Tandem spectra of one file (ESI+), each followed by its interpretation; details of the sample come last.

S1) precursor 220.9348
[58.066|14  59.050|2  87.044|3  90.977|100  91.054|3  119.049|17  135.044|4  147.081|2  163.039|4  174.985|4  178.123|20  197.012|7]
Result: Unknown. Retention 2.3 min.

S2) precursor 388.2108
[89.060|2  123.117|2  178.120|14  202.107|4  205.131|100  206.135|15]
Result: Unknown. Retention 2.5 min.

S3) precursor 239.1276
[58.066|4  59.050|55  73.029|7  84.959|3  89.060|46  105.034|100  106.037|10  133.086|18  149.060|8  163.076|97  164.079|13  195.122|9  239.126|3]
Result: C13H19O4+; most likely C13H18O4 as [M+H]+. No structure assigned. Retention 2.5 min.
Structure candidates for C13H18O4 [M+H]+, most likely first: 2-[2-(2-methoxyethoxy)ethoxy]-1-phenylethanone, COCCOCCOCC(=O)c1ccccc1 (0.14); 1-(2-hydroxypropoxy)propan-2-yl benzoate, CC(O)COCC(C)OC(=O)c1ccccc1 (0.09); none of these (0.77)
Assigned peaks: 59.050 C3H7O+ loss of C10H12O3; 73.029 C3H5O2+ loss of C10H14O2; 89.060 C4H9O2+ loss of C9H10O2; 105.034 C7H5O+ loss of C6H14O3; 133.086 C6H13O3+ loss of C7H6O; 149.060 C9H9O2+ loss of C4H10O2; 163.076 C10H11O2+ loss of C3H8O2; 239.126 C13H19O4+ (precursor)

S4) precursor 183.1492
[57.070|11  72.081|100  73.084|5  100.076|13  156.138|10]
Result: Composition C10H19N2O+; not identified further. Retention 2.5 min.
Assigned peaks: 57.070 C4H9+ loss of C6H10N2O; 72.081 C4H10N+ loss of C6H9NO; 100.076 C5H10NO+ loss of C5H9N; 156.138 C9H18NO+ loss of HCN

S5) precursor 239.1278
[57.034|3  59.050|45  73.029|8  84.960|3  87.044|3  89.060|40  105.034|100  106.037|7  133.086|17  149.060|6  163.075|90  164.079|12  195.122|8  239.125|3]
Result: C13H19O4+; most likely C13H18O4 as [M+H]+. No structure assigned. Retention 2.7 min.
Structure candidates for C13H18O4 [M+H]+, most likely first: 2-[2-(2-methoxyethoxy)ethoxy]-1-phenylethanone, COCCOCCOCC(=O)c1ccccc1 (0.14); 1-(2-hydroxypropoxy)propan-2-yl benzoate, CC(O)COCC(C)OC(=O)c1ccccc1 (0.09); none of these (0.77)
Assigned peaks: 59.050 C3H7O+ loss of C10H12O3; 73.029 C3H5O2+ loss of C10H14O2; 89.060 C4H9O2+ loss of C9H10O2; 105.034 C7H5O+ loss of C6H14O3; 133.086 C6H13O3+ loss of C7H6O; 149.060 C9H9O2+ loss of C4H10O2; 163.075 C10H11O2+ loss of C3H8O2; 239.125 C13H19O4+ (precursor)

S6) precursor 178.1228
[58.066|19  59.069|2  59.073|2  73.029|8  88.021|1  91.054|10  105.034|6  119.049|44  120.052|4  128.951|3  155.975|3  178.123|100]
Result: Composition C11H16NO+; not identified further. Retention 2.7 min.
Structure candidates for C11H16NO [M]+, most likely first: (3-formylphenyl)methyl-trimethylazanium, C[N+](C)(C)Cc1cccc(C=O)c1 (0.34); (2-formylphenyl)methyl-trimethylazanium, C[N+](C)(C)Cc1ccccc1C=O (0.27); trimethyl(phenacyl)azanium, C[N+](C)(C)CC(=O)c1ccccc1 (0.16); (4-formylphenyl)methyl-trimethylazanium, C[N+](C)(C)Cc1ccc(C=O)cc1 (0.04); none of these (0.19)
Assigned peaks: 58.066 C3H8N+ loss of C8H8O; 91.054 C7H7+ loss of C4H9NO; 105.034 C7H5O+ loss of C4H11N; 119.049 C8H7O+ loss of C3H9N; 178.123 C11H16NO+ (precursor)

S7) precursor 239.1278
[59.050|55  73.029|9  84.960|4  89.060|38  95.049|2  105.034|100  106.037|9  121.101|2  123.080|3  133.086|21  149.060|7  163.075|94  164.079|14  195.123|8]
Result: C13H19O4+; most likely C13H18O4 as [M+H]+. No structure assigned. Retention 2.8 min.
Structure candidates for C13H18O4 [M+H]+, most likely first: 2-[2-(2-methoxyethoxy)ethoxy]-1-phenylethanone, COCCOCCOCC(=O)c1ccccc1 (0.14); 1-(2-hydroxypropoxy)propan-2-yl benzoate, CC(O)COCC(C)OC(=O)c1ccccc1 (0.09); none of these (0.77)
Assigned peaks: 59.050 C3H7O+ loss of C10H12O3; 73.029 C3H5O2+ loss of C10H14O2; 89.060 C4H9O2+ loss of C9H10O2; 105.034 C7H5O+ loss of C6H14O3; 133.086 C6H13O3+ loss of C7H6O; 149.060 C9H9O2+ loss of C4H10O2; 163.075 C10H11O2+ loss of C3H8O2

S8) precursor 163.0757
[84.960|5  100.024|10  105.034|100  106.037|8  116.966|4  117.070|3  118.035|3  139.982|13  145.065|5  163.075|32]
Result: Composition C10H11O2+; not identified further. May be an in-source fragment. Retention 2.8 min.
Assigned peaks: 105.034 C7H5O+ loss of C3H6O; 145.065 C10H9O+ loss of H2O; 163.075 C10H11O2+ (precursor)

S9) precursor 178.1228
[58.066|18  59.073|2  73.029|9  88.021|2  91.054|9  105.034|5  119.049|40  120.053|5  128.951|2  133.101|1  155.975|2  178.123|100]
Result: Composition C11H16NO+; not identified further. Retention 2.9 min.
Structure candidates for C11H16NO [M]+, most likely first: (3-formylphenyl)methyl-trimethylazanium, C[N+](C)(C)Cc1cccc(C=O)c1 (0.34); (2-formylphenyl)methyl-trimethylazanium, C[N+](C)(C)Cc1ccccc1C=O (0.27); trimethyl(phenacyl)azanium, C[N+](C)(C)CC(=O)c1ccccc1 (0.16); (4-formylphenyl)methyl-trimethylazanium, C[N+](C)(C)Cc1ccc(C=O)cc1 (0.04); none of these (0.19)
Assigned peaks: 58.066 C3H8N+ loss of C8H8O; 91.054 C7H7+ loss of C4H9NO; 105.034 C7H5O+ loss of C4H11N; 119.049 C8H7O+ loss of C3H9N; 178.123 C11H16NO+ (precursor)

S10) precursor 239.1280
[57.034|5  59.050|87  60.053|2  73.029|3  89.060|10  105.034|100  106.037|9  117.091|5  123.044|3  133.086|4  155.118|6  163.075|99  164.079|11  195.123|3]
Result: C13H19O4+; most likely C13H18O4 as [M+H]+. No structure assigned. Retention 3.0 min.
Structure candidates for C13H18O4 [M+H]+, most likely first: 2-[2-(2-methoxyethoxy)ethoxy]-1-phenylethanone, COCCOCCOCC(=O)c1ccccc1 (0.14); 1-(2-hydroxypropoxy)propan-2-yl benzoate, CC(O)COCC(C)OC(=O)c1ccccc1 (0.09); none of these (0.77)
Assigned peaks: 57.034 C3H5O+ loss of C10H14O3; 59.050 C3H7O+ loss of C10H12O3; 89.060 C4H9O2+ loss of C9H10O2; 105.034 C7H5O+ loss of C6H14O3; 117.091 C6H13O2+ loss of C7H6O2; 133.086 C6H13O3+ loss of C7H6O; 163.075 C10H11O2+ loss of C3H8O2

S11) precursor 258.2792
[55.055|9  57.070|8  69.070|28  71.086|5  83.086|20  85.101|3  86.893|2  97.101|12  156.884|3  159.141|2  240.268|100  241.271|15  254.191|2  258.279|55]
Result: C16H36NO+; most likely C16H35NO as [M+H]+. No structure assigned. Retention 3.1 min.
Structure candidates for C16H35NO [M+H]+, most likely first: 1-aminohexadecan-2-ol, CCCCCCCCCCCCCCC(O)CN (0.22); CCCCCCCCCCCCC(O)CCCN (in silico) (0.03); none of these (0.75)
Assigned peaks: 55.055 C4H7+; 57.070 C4H9+; 69.070 C5H9+ loss of C11H27NO; 71.086 C5H11+ loss of C11H25NO; 83.086 C6H11+ loss of C10H25NO; 97.101 C7H13+ loss of C9H23NO; 240.268 C16H34N+ loss of H2O; 258.279 C16H36NO+ (precursor)

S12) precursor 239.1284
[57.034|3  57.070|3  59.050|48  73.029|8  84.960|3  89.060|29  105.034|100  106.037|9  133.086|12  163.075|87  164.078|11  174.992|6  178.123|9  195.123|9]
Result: C13H19O4+; most likely C13H18O4 as [M+H]+. No structure assigned. Retention 3.2 min.
Structure candidates for C13H18O4 [M+H]+, most likely first: 2-[2-(2-methoxyethoxy)ethoxy]-1-phenylethanone, COCCOCCOCC(=O)c1ccccc1 (0.14); 1-(2-hydroxypropoxy)propan-2-yl benzoate, CC(O)COCC(C)OC(=O)c1ccccc1 (0.09); none of these (0.77)
Assigned peaks: 59.050 C3H7O+ loss of C10H12O3; 73.029 C3H5O2+ loss of C10H14O2; 89.060 C4H9O2+ loss of C9H10O2; 105.034 C7H5O+ loss of C6H14O3; 133.086 C6H13O3+ loss of C7H6O; 163.075 C10H11O2+ loss of C3H8O2

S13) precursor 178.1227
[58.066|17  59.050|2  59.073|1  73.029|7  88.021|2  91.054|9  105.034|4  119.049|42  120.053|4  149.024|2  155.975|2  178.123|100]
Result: Composition C11H16NO+; not identified further. Retention 3.2 min.
Structure candidates for C11H16NO [M]+, most likely first: (3-formylphenyl)methyl-trimethylazanium, C[N+](C)(C)Cc1cccc(C=O)c1 (0.34); (2-formylphenyl)methyl-trimethylazanium, C[N+](C)(C)Cc1ccccc1C=O (0.27); trimethyl(phenacyl)azanium, C[N+](C)(C)CC(=O)c1ccccc1 (0.16); (4-formylphenyl)methyl-trimethylazanium, C[N+](C)(C)Cc1ccc(C=O)cc1 (0.04); none of these (0.19)
Assigned peaks: 58.066 C3H8N+ loss of C8H8O; 91.054 C7H7+ loss of C4H9NO; 105.034 C7H5O+ loss of C4H11N; 119.049 C8H7O+ loss of C3H9N; 178.123 C11H16NO+ (precursor)

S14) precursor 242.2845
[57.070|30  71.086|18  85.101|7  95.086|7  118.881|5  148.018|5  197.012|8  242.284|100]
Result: Composition C16H36N+; not identified further. Retention 3.3 min.
Assigned peaks: 57.070 C4H9+ loss of C12H27N; 71.086 C5H11+ loss of C11H25N; 85.101 C6H13+ loss of C10H23N; 242.284 C16H36N+ (precursor)

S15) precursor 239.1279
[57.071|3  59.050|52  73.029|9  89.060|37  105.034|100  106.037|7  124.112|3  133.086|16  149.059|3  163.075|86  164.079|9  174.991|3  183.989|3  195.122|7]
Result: C13H19O4+; most likely C13H18O4 as [M+H]+. No structure assigned. Retention 3.3 min.
Structure candidates for C13H18O4 [M+H]+, most likely first: 2-[2-(2-methoxyethoxy)ethoxy]-1-phenylethanone, COCCOCCOCC(=O)c1ccccc1 (0.14); 1-(2-hydroxypropoxy)propan-2-yl benzoate, CC(O)COCC(C)OC(=O)c1ccccc1 (0.09); none of these (0.77)
Assigned peaks: 59.050 C3H7O+ loss of C10H12O3; 73.029 C3H5O2+ loss of C10H14O2; 89.060 C4H9O2+ loss of C9H10O2; 105.034 C7H5O+ loss of C6H14O3; 133.086 C6H13O3+ loss of C7H6O; 163.075 C10H11O2+ loss of C3H8O2

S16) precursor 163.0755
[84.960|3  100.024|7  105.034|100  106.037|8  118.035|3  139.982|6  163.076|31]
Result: Composition C10H11O2+; not identified further. May be an in-source fragment. Retention 3.4 min.
Assigned peaks: 105.034 C7H5O+ loss of C3H6O; 163.076 C10H11O2+ (precursor)

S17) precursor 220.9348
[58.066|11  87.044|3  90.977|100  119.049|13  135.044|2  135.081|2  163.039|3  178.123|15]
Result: No annotation. Retention 3.4 min.

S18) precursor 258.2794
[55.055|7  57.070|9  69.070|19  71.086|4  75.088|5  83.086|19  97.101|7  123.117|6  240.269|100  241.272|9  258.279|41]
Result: C16H36NO+; most likely C16H35NO as [M+H]+. No structure assigned. Retention 3.5 min.
Structure candidates for C16H35NO [M+H]+, most likely first: 1-aminohexadecan-2-ol, CCCCCCCCCCCCCCC(O)CN (0.22); CCCCCCCCCCCCC(O)CCCN (in silico) (0.03); none of these (0.75)
Assigned peaks: 55.055 C4H7+; 57.070 C4H9+; 69.070 C5H9+ loss of C11H27NO; 83.086 C6H11+ loss of C10H25NO; 97.101 C7H13+ loss of C9H23NO; 123.117 C9H15+ loss of C7H21NO; 240.269 C16H34N+ loss of H2O; 258.279 C16H36NO+ (precursor)

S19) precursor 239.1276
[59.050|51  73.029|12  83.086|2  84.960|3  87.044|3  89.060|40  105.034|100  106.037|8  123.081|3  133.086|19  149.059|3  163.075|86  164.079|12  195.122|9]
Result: C13H19O4+; most likely C13H18O4 as [M+H]+. No structure assigned. Retention 3.5 min.
Structure candidates for C13H18O4 [M+H]+, most likely first: 2-[2-(2-methoxyethoxy)ethoxy]-1-phenylethanone, COCCOCCOCC(=O)c1ccccc1 (0.14); 1-(2-hydroxypropoxy)propan-2-yl benzoate, CC(O)COCC(C)OC(=O)c1ccccc1 (0.09); none of these (0.77)
Assigned peaks: 59.050 C3H7O+ loss of C10H12O3; 73.029 C3H5O2+ loss of C10H14O2; 89.060 C4H9O2+ loss of C9H10O2; 105.034 C7H5O+ loss of C6H14O3; 133.086 C6H13O3+ loss of C7H6O; 163.075 C10H11O2+ loss of C3H8O2

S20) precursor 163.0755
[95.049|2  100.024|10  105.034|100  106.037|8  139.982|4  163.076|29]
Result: Composition C10H11O2+; not identified further. May be an in-source fragment. Retention 3.5 min.
Assigned peaks: 105.034 C7H5O+ loss of C3H6O; 163.076 C10H11O2+ (precursor)

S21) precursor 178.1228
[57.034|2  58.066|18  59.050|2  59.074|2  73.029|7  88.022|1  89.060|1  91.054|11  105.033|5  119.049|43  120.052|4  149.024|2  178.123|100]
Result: Composition C11H16NO+; not identified further. Retention 3.6 min.
Structure candidates for C11H16NO [M]+, most likely first: (3-formylphenyl)methyl-trimethylazanium, C[N+](C)(C)Cc1cccc(C=O)c1 (0.34); (2-formylphenyl)methyl-trimethylazanium, C[N+](C)(C)Cc1ccccc1C=O (0.27); trimethyl(phenacyl)azanium, C[N+](C)(C)CC(=O)c1ccccc1 (0.16); (4-formylphenyl)methyl-trimethylazanium, C[N+](C)(C)Cc1ccc(C=O)cc1 (0.04); none of these (0.19)
Assigned peaks: 57.034 C3H5O+ loss of C8H11N; 58.066 C3H8N+ loss of C8H8O; 91.054 C7H7+ loss of C4H9NO; 105.033 C7H5O+ loss of C4H11N; 119.049 C8H7O+ loss of C3H9N; 178.123 C11H16NO+ (precursor)

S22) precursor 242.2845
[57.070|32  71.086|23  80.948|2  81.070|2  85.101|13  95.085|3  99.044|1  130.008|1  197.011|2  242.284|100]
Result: Composition C16H36N+; not identified further. Likely class: Organonitrogen compounds. Retention 3.6 min.
Assigned peaks: 57.070 C4H9+ loss of C12H27N; 71.086 C5H11+ loss of C11H25N; 85.101 C6H13+ loss of C10H23N; 242.284 C16H36N+ (precursor)

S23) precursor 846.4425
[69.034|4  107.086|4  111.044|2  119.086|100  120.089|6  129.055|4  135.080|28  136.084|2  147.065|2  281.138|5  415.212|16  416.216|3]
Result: No annotation. Retention 3.7 min.

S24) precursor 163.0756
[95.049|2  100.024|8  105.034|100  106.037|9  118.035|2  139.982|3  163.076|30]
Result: Composition C10H11O2+; not identified further. May be an in-source fragment. Retention 3.7 min.
Assigned peaks: 105.034 C7H5O+ loss of C3H6O; 163.076 C10H11O2+ (precursor)

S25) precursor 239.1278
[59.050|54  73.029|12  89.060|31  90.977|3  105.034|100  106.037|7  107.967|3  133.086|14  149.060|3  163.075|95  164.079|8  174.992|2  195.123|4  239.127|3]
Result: C13H19O4+; most likely C13H18O4 as [M+H]+. No structure assigned. Retention 3.8 min.
Structure candidates for C13H18O4 [M+H]+, most likely first: 2-[2-(2-methoxyethoxy)ethoxy]-1-phenylethanone, COCCOCCOCC(=O)c1ccccc1 (0.14); 1-(2-hydroxypropoxy)propan-2-yl benzoate, CC(O)COCC(C)OC(=O)c1ccccc1 (0.09); none of these (0.77)
Assigned peaks: 59.050 C3H7O+ loss of C10H12O3; 73.029 C3H5O2+ loss of C10H14O2; 89.060 C4H9O2+ loss of C9H10O2; 105.034 C7H5O+ loss of C6H14O3; 133.086 C6H13O3+ loss of C7H6O; 163.075 C10H11O2+ loss of C3H8O2; 239.127 C13H19O4+ (precursor)

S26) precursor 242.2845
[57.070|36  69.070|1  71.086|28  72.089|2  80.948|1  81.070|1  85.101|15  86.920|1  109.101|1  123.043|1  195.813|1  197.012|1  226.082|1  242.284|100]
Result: Composition C16H36N+; not identified further. Retention 3.8 min.
Assigned peaks: 57.070 C4H9+ loss of C12H27N; 71.086 C5H11+ loss of C11H25N; 85.101 C6H13+ loss of C10H23N; 242.284 C16H36N+ (precursor)

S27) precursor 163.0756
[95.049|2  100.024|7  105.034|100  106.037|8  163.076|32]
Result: Composition C10H11O2+; not identified further. May be an in-source fragment. Retention 3.9 min.
Assigned peaks: 105.034 C7H5O+ loss of C3H6O; 163.076 C10H11O2+ (precursor)

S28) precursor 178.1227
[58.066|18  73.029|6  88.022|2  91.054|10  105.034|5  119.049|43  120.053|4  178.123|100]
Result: Composition C11H16NO+; not identified further. Likely class: Benzene and substituted derivatives. Retention 3.9 min.
Structure candidates for C11H16NO [M]+, most likely first: (3-formylphenyl)methyl-trimethylazanium, C[N+](C)(C)Cc1cccc(C=O)c1 (0.34); (2-formylphenyl)methyl-trimethylazanium, C[N+](C)(C)Cc1ccccc1C=O (0.27); trimethyl(phenacyl)azanium, C[N+](C)(C)CC(=O)c1ccccc1 (0.16); (4-formylphenyl)methyl-trimethylazanium, C[N+](C)(C)Cc1ccc(C=O)cc1 (0.04); none of these (0.19)
Assigned peaks: 58.066 C3H8N+ loss of C8H8O; 91.054 C7H7+ loss of C4H9NO; 105.034 C7H5O+ loss of C4H11N; 119.049 C8H7O+ loss of C3H9N; 178.123 C11H16NO+ (precursor)

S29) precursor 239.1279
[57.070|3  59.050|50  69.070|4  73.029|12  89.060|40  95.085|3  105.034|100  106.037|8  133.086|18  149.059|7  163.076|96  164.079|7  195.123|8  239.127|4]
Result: C13H19O4+; most likely C13H18O4 as [M+H]+. No structure assigned. Retention 4.0 min.
Structure candidates for C13H18O4 [M+H]+, most likely first: 2-[2-(2-methoxyethoxy)ethoxy]-1-phenylethanone, COCCOCCOCC(=O)c1ccccc1 (0.14); 1-(2-hydroxypropoxy)propan-2-yl benzoate, CC(O)COCC(C)OC(=O)c1ccccc1 (0.09); none of these (0.77)
Assigned peaks: 59.050 C3H7O+ loss of C10H12O3; 73.029 C3H5O2+ loss of C10H14O2; 89.060 C4H9O2+ loss of C9H10O2; 105.034 C7H5O+ loss of C6H14O3; 133.086 C6H13O3+ loss of C7H6O; 149.059 C9H9O2+ loss of C4H10O2; 163.076 C10H11O2+ loss of C3H8O2; 239.127 C13H19O4+ (precursor)

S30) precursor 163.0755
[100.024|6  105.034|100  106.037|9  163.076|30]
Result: Composition C10H11O2+; not identified further. May be an in-source fragment. Retention 4.1 min.
Assigned peaks: 105.034 C7H5O+ loss of C3H6O; 163.076 C10H11O2+ (precursor)

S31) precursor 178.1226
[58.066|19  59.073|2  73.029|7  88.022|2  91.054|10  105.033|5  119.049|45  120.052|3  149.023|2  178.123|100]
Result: Composition C11H16NO+; not identified further. Retention 4.1 min.
Structure candidates for C11H16NO [M]+, most likely first: (3-formylphenyl)methyl-trimethylazanium, C[N+](C)(C)Cc1cccc(C=O)c1 (0.34); (2-formylphenyl)methyl-trimethylazanium, C[N+](C)(C)Cc1ccccc1C=O (0.27); trimethyl(phenacyl)azanium, C[N+](C)(C)CC(=O)c1ccccc1 (0.16); (4-formylphenyl)methyl-trimethylazanium, C[N+](C)(C)Cc1ccc(C=O)cc1 (0.04); none of these (0.19)
Assigned peaks: 58.066 C3H8N+ loss of C8H8O; 91.054 C7H7+ loss of C4H9NO; 105.033 C7H5O+ loss of C4H11N; 119.049 C8H7O+ loss of C3H9N; 178.123 C11H16NO+ (precursor)

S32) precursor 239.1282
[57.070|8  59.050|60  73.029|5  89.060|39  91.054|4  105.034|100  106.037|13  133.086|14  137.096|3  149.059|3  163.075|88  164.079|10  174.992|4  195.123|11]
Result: C13H19O4+; most likely C13H18O4 as [M+H]+. No structure assigned. Retention 4.1 min.
Structure candidates for C13H18O4 [M+H]+, most likely first: 2-[2-(2-methoxyethoxy)ethoxy]-1-phenylethanone, COCCOCCOCC(=O)c1ccccc1 (0.14); 1-(2-hydroxypropoxy)propan-2-yl benzoate, CC(O)COCC(C)OC(=O)c1ccccc1 (0.09); none of these (0.77)
Assigned peaks: 57.070 C4H9+ loss of C9H10O4; 59.050 C3H7O+ loss of C10H12O3; 73.029 C3H5O2+ loss of C10H14O2; 89.060 C4H9O2+ loss of C9H10O2; 105.034 C7H5O+ loss of C6H14O3; 133.086 C6H13O3+ loss of C7H6O; 163.075 C10H11O2+ loss of C3H8O2

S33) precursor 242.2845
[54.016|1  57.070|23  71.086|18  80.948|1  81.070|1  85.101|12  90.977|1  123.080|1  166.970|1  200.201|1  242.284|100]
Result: Composition C16H36N+; not identified further. Retention 4.2 min.
Assigned peaks: 57.070 C4H9+ loss of C12H27N; 71.086 C5H11+ loss of C11H25N; 85.101 C6H13+ loss of C10H23N; 242.284 C16H36N+ (precursor)

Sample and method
Instrument: Q Exactive
Study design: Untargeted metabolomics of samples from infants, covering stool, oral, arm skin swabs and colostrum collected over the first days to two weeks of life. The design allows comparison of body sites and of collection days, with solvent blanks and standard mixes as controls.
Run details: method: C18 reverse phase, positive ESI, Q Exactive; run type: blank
